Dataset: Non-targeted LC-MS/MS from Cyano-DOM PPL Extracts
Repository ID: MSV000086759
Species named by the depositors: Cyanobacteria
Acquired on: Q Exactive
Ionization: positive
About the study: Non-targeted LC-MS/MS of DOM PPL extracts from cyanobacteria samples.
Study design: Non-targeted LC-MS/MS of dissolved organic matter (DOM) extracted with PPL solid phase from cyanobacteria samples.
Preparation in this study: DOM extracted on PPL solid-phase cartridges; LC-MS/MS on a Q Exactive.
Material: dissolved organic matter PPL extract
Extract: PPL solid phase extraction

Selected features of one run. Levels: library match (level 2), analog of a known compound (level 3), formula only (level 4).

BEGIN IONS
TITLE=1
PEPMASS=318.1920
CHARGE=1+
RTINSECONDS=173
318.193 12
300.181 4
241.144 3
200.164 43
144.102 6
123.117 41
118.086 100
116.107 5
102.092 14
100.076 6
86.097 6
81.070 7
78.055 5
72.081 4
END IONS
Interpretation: Fragments: 200.164 C11H22NO2+, 123.117 C9H15+, 118.086 C5H12NO2+. Composition C15H28NO6+; not identified further. (p = 0.98)

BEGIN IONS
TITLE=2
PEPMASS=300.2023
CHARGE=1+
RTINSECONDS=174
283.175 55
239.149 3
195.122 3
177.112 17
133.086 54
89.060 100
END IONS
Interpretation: Fragments: 283.175 C12H27O7+, 89.060 C4H9O2+. [M+NH4]+ of C12H26O7: Hexaethylene glycol, OCCOCCOCCOCCOCCOCCO. (p = 0.95).
Ranked candidates for C12H26O7 [M+NH4]+: Hexaethylene glycol, OCCOCCOCCOCCOCCOCCO, p=0.95; other, p=0.05

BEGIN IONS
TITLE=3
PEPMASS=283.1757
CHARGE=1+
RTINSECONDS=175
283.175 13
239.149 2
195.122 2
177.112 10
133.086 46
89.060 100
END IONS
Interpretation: Peaks explained: 239.149 C10H23O6+, 195.122 C8H19O5+, 177.112 C8H17O4+, 133.086 C6H13O3+, 89.060 C4H9O2+. Hexaethylene glycol, C12H26O7, [M+H]+, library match (level 2). SMILES OCCOCCOCCOCCOCCOCCO Co-elutes with 2, which gives this ion as a fragment: possibly formed in the source.

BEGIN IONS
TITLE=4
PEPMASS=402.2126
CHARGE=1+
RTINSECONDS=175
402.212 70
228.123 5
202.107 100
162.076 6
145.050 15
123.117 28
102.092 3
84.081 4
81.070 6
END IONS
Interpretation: Assigned ions: 202.107 C9H16NO4+, 145.050 C6H9O4+, 123.117 C9H15+. C19H32NO8+; most likely C19H31NO8 as [M+H]+. No structure assigned. (p = 0.98).
Ranked candidates for C19H31NO8 [M+H]+: CC1(C)CC(OC(=O)CCC(=O)O)CC(C)(C)N1CCOC(=O)CCC(=O)O (in silico), p=0.22; other, p=0.78

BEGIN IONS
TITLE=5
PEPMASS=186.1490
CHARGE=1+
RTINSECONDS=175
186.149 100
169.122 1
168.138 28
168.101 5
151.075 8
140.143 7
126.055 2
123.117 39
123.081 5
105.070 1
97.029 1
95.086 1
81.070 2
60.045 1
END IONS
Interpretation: Main product ions: 168.138 C10H18NO+, 123.117 C9H15+. C10H20NO2+; most likely C10H19NO2 as [M+H]+. No structure assigned. (p = 0.87)

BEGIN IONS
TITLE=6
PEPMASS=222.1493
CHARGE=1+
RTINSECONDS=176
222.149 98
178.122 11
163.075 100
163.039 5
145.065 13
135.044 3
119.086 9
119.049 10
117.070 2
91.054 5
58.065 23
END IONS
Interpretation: Peaks explained: 178.122 C11H16NO+, 163.075 C10H11O2+, 145.065 C10H9O+, 58.065 C3H8N+. Composition C13H20NO2+; not identified further. (p = 1.00)

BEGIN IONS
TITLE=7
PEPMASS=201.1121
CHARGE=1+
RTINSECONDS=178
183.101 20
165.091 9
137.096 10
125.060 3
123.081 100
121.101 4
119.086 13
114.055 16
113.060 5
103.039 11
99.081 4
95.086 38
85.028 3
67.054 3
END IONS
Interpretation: Composition C10H17O4+; not identified further. (p = 0.99)

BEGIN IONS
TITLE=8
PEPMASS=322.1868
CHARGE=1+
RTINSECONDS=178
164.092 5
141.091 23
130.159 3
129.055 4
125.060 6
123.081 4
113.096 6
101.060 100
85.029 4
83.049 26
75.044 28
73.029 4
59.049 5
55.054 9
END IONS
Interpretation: Main product ions: 141.091 C8H13O2+, 113.096 C7H13O+, 101.060 C5H9O2+, 83.049 C5H7O+, 75.044 C3H7O2+, 55.054 C4H7+. C14H28NO7+; most likely C14H24O7 as [M+NH4]+. No structure assigned. (p = 0.97)

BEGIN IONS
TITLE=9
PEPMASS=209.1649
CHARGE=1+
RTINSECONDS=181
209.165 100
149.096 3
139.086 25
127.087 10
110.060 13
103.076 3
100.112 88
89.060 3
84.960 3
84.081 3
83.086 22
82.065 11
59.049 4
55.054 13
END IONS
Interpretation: Composition C12H21N2O+; not identified further. (p = 1.00)

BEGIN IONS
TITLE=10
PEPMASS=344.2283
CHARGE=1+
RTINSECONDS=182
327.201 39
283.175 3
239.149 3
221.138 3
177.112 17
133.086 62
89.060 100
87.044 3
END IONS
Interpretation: [M+NH4]+ of C14H30O8: heptaethylene glycol, OCCOCCOCCOCCOCCOCCOCCO. Likely class: Organooxygen compounds. (p = 0.96).
Ranked candidates for C14H30O8 [M+NH4]+: heptaethylene glycol, OCCOCCOCCOCCOCCOCCOCCO, p=0.96; other, p=0.04

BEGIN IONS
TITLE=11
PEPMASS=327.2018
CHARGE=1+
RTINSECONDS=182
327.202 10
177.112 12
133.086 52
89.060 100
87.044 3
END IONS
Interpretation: Assigned ions: 177.112 C8H17O4+, 133.086 C6H13O3+, 89.060 C4H9O2+. Composition C14H31O8+; not identified further. Likely class: Organooxygen compounds. (p = 1.00)

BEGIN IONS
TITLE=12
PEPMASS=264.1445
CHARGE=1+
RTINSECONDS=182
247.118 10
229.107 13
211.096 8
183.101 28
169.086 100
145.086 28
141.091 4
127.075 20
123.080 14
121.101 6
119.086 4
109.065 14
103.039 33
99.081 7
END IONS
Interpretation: Fragments: 183.101 C10H15O3+, 169.086 C9H13O3+, 145.086 C7H13O3+, 127.075 C7H11O2+, 109.065 C7H9O+, 103.039 C4H7O3+. Composition C11H22NO6+; not identified further. (p = 0.99)

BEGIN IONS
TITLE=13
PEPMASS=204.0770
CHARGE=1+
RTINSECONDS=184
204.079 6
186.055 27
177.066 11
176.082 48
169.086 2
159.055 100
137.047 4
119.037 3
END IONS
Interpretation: Fragments: 177.066 C9H9N2O2+, 176.082 C9H10N3O+, 159.055 C9H7N2O+. C10H10N3O2+; most likely C10H9N3O2 as [M+H]+. No structure assigned. (p = 0.74)

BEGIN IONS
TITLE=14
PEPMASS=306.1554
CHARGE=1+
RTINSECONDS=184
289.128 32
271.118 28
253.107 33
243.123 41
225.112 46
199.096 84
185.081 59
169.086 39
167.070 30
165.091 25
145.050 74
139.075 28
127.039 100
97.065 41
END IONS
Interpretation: C13H24NO7+; most likely C13H20O7 as [M+NH4]+. No structure assigned. (p = 0.94)

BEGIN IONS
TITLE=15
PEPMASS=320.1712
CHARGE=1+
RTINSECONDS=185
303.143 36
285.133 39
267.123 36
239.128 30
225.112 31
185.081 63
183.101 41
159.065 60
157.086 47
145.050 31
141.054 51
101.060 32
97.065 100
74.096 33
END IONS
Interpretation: Assigned ions: 185.081 C9H13O4+, 159.065 C7H11O4+, 141.054 C7H9O3+, 97.065 C6H9O+. Composition C14H26NO7+; not identified further. (p = 0.92)

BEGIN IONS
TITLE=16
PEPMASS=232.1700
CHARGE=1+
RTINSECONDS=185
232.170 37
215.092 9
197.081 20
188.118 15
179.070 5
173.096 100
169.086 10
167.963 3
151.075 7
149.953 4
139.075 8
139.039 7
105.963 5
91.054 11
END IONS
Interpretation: Main product ions: 173.096 C12H13O+, 91.054 C7H7+. Composition C15H22NO+; not identified further. (p = 1.00)

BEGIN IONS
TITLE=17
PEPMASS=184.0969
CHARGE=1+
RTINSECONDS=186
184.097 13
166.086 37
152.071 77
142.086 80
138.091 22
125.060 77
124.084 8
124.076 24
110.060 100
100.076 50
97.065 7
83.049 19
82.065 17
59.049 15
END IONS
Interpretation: Fragments: 152.071 C8H10NO2+, 142.086 C7H12NO2+, 125.060 C7H9O2+, 110.060 C6H8NO+. Composition C9H14NO3+; not identified further. (p = 0.99)

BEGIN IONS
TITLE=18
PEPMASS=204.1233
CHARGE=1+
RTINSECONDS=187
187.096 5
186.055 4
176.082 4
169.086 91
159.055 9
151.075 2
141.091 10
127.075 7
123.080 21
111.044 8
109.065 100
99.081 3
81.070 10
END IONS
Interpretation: Composition C9H18NO4+; not identified further. (p = 1.00)

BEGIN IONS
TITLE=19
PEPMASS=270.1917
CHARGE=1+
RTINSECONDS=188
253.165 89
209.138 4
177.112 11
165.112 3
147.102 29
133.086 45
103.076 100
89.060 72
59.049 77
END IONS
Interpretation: Main product ions: 253.165 C11H25O6+, 103.076 C5H11O2+. [M+NH4]+ of C11H24O6: 2,5,8,11,14-Pentaoxahexadecan-16-ol, COCCOCCOCCOCCOCCO. (p = 0.94).
Ranked candidates for C11H24O6 [M+NH4]+: 2,5,8,11,14-Pentaoxahexadecan-16-ol, COCCOCCOCCOCCOCCO, p=0.94; other, p=0.06

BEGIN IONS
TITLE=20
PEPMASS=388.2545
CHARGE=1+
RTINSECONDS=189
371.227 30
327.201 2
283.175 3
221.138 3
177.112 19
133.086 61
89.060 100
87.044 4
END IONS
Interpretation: Main product ions: 371.227 C16H35O9+, 177.112 C8H17O4+, 133.086 C6H13O3+, 89.060 C4H9O2+. [M+NH4]+ of C16H34O9: Octaethylene glycol, OCCOCCOCCOCCOCCOCCOCCOCCO. Likely class: Organooxygen compounds. (p = 0.92).
Ranked candidates for C16H34O9 [M+NH4]+: Octaethylene glycol, OCCOCCOCCOCCOCCOCCOCCOCCO, p=0.92; other, p=0.08

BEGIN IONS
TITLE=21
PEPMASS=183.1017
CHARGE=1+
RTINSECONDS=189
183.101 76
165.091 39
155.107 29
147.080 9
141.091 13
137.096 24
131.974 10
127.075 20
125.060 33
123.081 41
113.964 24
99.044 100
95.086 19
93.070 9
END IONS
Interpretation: Fragment formulas: 165.091 C10H13O2+, 125.060 C7H9O2+, 123.081 C8H11O+, 99.044 C5H7O2+. Composition C10H15O3+; not identified further. (p = 1.00)

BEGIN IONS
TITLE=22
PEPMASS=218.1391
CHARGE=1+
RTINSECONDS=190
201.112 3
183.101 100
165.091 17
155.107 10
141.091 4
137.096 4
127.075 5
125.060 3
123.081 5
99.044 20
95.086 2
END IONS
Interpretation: Composition C10H20NO4+; not identified further. (p = 1.00)

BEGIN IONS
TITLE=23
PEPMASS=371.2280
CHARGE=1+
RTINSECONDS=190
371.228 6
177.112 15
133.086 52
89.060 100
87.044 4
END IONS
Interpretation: Peaks explained: 177.112 C8H17O4+, 133.086 C6H13O3+, 89.060 C4H9O2+. [M+H]+ of C16H34O9: Octaethylene glycol, OCCOCCOCCOCCOCCOCCOCCOCCO. (p = 0.92).
Ranked candidates for C16H34O9 [M+H]+: Octaethylene glycol, OCCOCCOCCOCCOCCOCCOCCOCCO, p=0.92; other, p=0.08

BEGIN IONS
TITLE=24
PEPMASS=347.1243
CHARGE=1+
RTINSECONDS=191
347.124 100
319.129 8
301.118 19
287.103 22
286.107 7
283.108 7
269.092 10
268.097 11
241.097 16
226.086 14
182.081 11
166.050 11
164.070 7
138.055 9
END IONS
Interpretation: Peaks explained: 301.118 C16H17N2O4+, 287.103 C15H15N2O4+, 268.097 C16H14NO3+, 241.097 C14H13N2O2+, 226.086 C14H12NO2+, 166.050 C8H8NO3+. Composition C17H19N2O6+; not identified further. (p = 1.00)

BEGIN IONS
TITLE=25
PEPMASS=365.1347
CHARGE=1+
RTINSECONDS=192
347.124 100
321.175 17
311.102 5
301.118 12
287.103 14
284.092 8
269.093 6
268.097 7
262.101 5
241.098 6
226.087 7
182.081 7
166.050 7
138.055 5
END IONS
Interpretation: Fragments: 347.124 C17H19N2O6+, 301.118 C16H17N2O4+, 287.103 C15H15N2O4+, 284.092 C16H14NO4+. C17H21N2O7+; most likely C17H20N2O7 as [M+H]+. No structure assigned. (p = 0.87)

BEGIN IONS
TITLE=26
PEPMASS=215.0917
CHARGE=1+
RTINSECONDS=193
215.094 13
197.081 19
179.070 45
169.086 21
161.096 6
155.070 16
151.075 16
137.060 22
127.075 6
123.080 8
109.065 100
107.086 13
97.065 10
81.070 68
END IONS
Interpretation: Fragments: 197.081 C10H13O4+, 179.070 C10H11O3+, 169.086 C9H13O3+, 137.060 C8H9O2+, 109.065 C7H9O+, 81.070 C6H9+. C10H15O5+; most likely C10H14O5 as [M+H]+. No structure assigned. (p = 0.87)

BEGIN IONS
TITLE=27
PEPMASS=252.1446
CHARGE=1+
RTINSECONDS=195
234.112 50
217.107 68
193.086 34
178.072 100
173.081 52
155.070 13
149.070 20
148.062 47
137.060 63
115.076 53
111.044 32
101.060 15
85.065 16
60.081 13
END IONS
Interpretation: Fragment formulas: 217.107 C10H17O5+, 178.072 C6H12NO5+, 137.060 C8H9O2+, 115.076 C6H11O2+. Composition C10H22NO6+; not identified further. (p = 0.99)

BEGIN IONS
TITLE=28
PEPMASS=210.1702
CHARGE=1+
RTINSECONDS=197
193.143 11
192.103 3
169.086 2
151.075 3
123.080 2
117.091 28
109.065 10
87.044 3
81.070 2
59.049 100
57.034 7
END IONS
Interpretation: Fragments: 193.143 C9H21O4+, 117.091 C6H13O2+, 109.065 C7H9O+, 59.049 C3H7O+. C9H24NO4+; most likely C9H20O4 as [M+NH4]+. No structure assigned. (p = 0.96).
Ranked candidates for C9H20O4 [M+NH4]+: 1-[2-(2-hydroxypropoxy)propoxy]propan-2-ol, CC(O)COCC(C)OCC(C)O, p=0.14; 3-[3-(3-hydroxypropoxy)propoxy]propan-1-ol, OCCCOCCCOCCCO, p=0.12; 2-[2-(2-hydroxypropoxy)propoxy]propan-1-ol, CC(O)COC(C)COC(C)CO, p=0.07; other, p=0.67

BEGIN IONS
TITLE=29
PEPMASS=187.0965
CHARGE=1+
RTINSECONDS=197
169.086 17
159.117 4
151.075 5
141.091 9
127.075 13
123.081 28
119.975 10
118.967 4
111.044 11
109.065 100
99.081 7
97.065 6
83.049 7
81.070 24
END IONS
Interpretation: Main product ions: 123.081 C8H11O+, 109.065 C7H9O+. C9H15O4+; most likely C9H14O4 as [M+H]+. No structure assigned. (p = 0.74)

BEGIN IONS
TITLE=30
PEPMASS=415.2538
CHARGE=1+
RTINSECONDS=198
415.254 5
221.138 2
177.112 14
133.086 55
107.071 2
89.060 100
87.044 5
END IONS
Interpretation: Peaks explained: 133.086 C6H13O3+, 89.060 C4H9O2+. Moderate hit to Nonaethylene glycol, OCCOCCOCCOCCOCCOCCOCCOCCOCCO; C18H38O10 as [M+H]+. The formula is firmer than the structure.

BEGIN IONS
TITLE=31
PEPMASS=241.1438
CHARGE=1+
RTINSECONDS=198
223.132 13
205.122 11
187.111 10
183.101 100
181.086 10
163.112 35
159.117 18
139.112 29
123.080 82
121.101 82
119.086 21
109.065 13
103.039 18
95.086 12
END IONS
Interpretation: Main product ions: 183.101 C10H15O3+, 123.080 C8H11O+. Composition C13H21O4+; not identified further. (p = 0.96)

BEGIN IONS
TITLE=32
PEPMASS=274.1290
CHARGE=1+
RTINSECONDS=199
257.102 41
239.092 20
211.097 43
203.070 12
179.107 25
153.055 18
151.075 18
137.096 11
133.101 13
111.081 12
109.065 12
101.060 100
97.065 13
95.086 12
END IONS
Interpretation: Peaks explained: 257.102 C12H17O6+, 239.092 C12H15O5+, 211.097 C11H15O4+, 179.107 C11H15O2+, 151.075 C9H11O2+, 101.060 C5H9O2+. C12H20NO6+; most likely C12H16O6 as [M+NH4]+. No structure assigned. (p = 0.98)

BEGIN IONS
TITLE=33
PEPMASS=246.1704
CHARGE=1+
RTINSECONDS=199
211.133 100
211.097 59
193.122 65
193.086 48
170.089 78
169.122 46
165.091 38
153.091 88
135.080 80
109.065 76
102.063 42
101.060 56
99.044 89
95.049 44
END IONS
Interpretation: Fragment formulas: 211.133 C12H19O3+, 99.044 C5H7O2+. C12H24NO4+; most likely C12H20O4 as [M+NH4]+. No structure assigned. (p = 0.99)
